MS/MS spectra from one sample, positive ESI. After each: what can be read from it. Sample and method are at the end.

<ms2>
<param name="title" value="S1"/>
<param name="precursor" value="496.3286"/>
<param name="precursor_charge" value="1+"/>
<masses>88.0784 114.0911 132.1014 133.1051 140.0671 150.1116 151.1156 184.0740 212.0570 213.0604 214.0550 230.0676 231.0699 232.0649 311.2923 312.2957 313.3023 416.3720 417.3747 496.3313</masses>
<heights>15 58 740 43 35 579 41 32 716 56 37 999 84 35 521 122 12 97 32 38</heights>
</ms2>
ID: Likely formula C24H49NO7S ([M+H]+, ion C24H50NO7S+). Estimated probability 0.93. Retention time: 452 s.
Candidates for C24H49NO7S [M+H]+, with the chance of each: CCCCCCCCCCCCCCCCCC(=O)OCCN(CCO)CCOS(=O)(=O)O (in silico): 0.21 | something else: 0.79

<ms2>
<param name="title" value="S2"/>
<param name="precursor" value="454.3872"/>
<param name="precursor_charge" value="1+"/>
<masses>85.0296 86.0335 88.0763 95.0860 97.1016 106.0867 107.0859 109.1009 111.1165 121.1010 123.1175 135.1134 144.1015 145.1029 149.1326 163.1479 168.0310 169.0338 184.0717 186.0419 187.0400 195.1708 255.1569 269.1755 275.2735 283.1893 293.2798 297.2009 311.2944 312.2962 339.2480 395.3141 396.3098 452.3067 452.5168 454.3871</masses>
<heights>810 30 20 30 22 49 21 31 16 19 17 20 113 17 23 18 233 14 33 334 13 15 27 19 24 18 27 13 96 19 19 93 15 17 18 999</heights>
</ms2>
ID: Fragments are those of a acylcarnitine. Mass fits CAR 20:1, C27H51NO4, as [M+H]+. Double-bond position and branching are not determined. Retention time: 453 s.

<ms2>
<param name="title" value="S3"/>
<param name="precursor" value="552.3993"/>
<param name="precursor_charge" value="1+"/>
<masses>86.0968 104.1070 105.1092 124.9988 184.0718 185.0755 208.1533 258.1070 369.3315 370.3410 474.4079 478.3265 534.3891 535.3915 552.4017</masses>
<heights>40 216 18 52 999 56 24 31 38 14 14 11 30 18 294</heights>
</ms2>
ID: Fragments are those of a lysophosphatidylcholine. Mass fits LPC 20:0, C28H58NO7P, as [M+H]+. Retention time: 461 s.

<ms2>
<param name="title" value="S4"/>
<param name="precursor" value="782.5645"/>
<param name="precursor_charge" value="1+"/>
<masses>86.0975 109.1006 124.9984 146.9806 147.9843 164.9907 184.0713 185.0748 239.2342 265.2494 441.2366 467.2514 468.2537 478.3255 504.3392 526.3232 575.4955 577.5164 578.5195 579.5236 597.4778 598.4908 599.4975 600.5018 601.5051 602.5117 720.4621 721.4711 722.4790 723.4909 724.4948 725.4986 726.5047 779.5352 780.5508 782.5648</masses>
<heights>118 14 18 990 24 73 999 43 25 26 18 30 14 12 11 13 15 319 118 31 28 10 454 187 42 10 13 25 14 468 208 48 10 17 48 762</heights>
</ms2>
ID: Composition C42H82NNaO8P+; not identified further. Estimated probability 1.00. Retention time: 499 s.

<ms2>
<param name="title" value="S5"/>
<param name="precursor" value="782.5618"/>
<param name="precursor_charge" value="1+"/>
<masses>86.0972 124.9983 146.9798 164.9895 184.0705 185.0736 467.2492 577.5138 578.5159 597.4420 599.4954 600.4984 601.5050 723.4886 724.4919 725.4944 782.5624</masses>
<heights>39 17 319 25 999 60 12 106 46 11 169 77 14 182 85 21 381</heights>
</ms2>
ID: [M+Na]+ of C42H82NO8P. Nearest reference: PC 34:1; the fit is partial. Retention time: 530 s.

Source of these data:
Organism or sample type: Mus musculus
Instrument: impact
Preparation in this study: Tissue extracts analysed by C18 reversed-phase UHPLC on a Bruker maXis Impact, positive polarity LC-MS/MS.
Treatment: GBS colonization
Material: uterus
Method: C18 RP-UHPLC positive maXis Impact
